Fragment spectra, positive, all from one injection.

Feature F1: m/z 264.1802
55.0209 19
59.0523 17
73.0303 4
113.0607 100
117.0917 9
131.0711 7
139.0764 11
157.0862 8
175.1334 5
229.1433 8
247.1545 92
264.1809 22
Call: Ion C12H26NO5+, likely [M+NH4]+ of C12H22O5; structure open. Eluted at 30 s.
Annotated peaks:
264.1809 C12H26NO5+ precursor
247.1545 C12H23O5+ (NH3 lost)
229.1433 C12H21O4+ (H2O + NH3 lost)
175.1334 C9H19O3+ (C3H7NO2 lost)
139.0764 C8H11O2+
131.0711 C6H11O3+
117.0917 C6H13O2+
113.0607 C6H9O2+

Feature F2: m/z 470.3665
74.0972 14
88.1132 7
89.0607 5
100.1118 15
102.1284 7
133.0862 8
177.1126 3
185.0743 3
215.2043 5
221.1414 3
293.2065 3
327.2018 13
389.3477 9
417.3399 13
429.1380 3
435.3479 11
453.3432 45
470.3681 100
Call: The ion is C23H52NO8+. Eluted at 55 s.
Annotated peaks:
470.3681 C23H52NO8+ precursor
453.3432 C23H49O8+ (NH3 lost)
327.2018 C14H31O8+
177.1126 C8H17O4+
133.0862 C6H13O3+
89.0607 C4H9O2+

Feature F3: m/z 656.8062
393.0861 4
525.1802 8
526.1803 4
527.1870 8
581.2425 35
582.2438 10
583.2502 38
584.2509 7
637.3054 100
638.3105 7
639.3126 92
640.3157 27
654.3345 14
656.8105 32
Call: Unknown. Eluted at 155 s.

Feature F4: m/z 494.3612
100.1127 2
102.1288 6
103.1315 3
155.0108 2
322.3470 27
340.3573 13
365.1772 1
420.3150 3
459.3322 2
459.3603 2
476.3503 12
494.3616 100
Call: C25H52NO6P, [M+H]+: LPE O-20:1 or an isomer (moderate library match). Eluted at 227 s.
Annotated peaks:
494.3616 C25H53NO6P+ precursor
340.3573 C22H46NO+
322.3470 C22H44N+
155.0108 C3H8O5P+

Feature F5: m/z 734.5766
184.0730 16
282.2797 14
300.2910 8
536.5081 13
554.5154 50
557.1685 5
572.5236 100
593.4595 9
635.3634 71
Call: Ion C40H80NO10+, likely [M+H]+ of C40H79NO10; structure open. Class: Sphingolipids. Eluted at 339 s.
Annotated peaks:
572.5236 C34H70NO5+
554.5154 C34H68NO4+
300.2910 C18H38NO2+
282.2797 C18H36NO+
184.0730 C9H12O4+•

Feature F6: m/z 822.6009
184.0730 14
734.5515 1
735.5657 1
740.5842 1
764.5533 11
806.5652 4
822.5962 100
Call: Precursor ion composition C47H85NO8P+; no structure assigned. Eluted at 364 s.
Annotated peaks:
822.5962 C47H85NO8P+ precursor
734.5515 C43H77NO6P+ (C4H8O2 lost)
184.0730 C5H15NO4P+

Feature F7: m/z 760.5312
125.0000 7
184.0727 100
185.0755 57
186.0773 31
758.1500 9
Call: Lipid: PC O-36:8 (C44H74NO7P, [M+H]+). Only the total of carbons and double bonds is known. Eluted at 372 s.
Annotated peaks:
184.0727 C5H15NO4P+
125.0000 C2H6O4P+

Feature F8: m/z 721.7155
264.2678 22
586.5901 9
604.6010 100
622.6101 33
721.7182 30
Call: No confident match or formula. Eluted at 502 s.

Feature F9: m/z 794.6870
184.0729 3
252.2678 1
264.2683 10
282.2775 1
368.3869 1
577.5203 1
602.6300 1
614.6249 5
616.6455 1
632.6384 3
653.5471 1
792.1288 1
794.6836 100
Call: Ion C48H92NO7+, likely [M+H-H2O]+ of C48H93NO8; structure open. Eluted at 502 s.
Annotated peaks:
794.6836 C48H92NO7+ precursor
632.6384 C42H82NO2+
614.6249 C42H80NO+
577.5203 C37H69O4+
264.2683 C18H34N+
252.2678 C17H34N+
184.0729 C9H12O4+•

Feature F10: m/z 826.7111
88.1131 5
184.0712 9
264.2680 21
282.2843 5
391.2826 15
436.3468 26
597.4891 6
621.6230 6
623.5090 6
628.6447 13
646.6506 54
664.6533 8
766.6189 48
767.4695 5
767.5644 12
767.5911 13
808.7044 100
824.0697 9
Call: Lipid HexCer 43:1;O2 (C49H95NO8, [M+H]+); chains and positions are not fixed. Eluted at 516 s.
Annotated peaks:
808.7044 C49H94NO7+ (H2O lost)
646.6506 C43H84NO2+
391.2826 C24H39O4+
264.2680 C18H34N+
88.1131 C5H14N+

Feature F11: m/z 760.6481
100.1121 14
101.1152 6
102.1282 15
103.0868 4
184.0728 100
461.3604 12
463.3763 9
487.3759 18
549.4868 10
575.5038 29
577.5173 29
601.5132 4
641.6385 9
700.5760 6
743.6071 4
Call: Precursor ion composition C47H86NO6+; no structure assigned. Eluted at 551 s.
Annotated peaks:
577.5173 C37H69O4+
575.5038 C37H67O4+
549.4868 C35H65O4+
487.3759 C31H51O4+
463.3763 C29H51O4+
184.0728 C9H12O4+•
102.1282 C6H16N+
100.1121 C6H14N+

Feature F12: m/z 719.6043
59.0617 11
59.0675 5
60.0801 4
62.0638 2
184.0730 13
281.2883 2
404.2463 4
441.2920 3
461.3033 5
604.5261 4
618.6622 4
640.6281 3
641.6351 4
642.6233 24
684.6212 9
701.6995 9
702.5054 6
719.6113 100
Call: Level 3: SM 35:0;O2 | C40H83N2O6P | [M+H]+. Only the total of carbons and double bonds is known. Eluted at 553 s.
Annotated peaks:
719.6113 C40H84N2O6P+ precursor
184.0730 C5H15NO4P+
60.0801 C3H10N+

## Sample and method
Source: Homo sapiens
Run details: treatment: peak exercise; method: reversed-phase LC-MS, positive mode, QTOF; clinical group: scleroderma, low risk of PAH; material: plasma
Dataset: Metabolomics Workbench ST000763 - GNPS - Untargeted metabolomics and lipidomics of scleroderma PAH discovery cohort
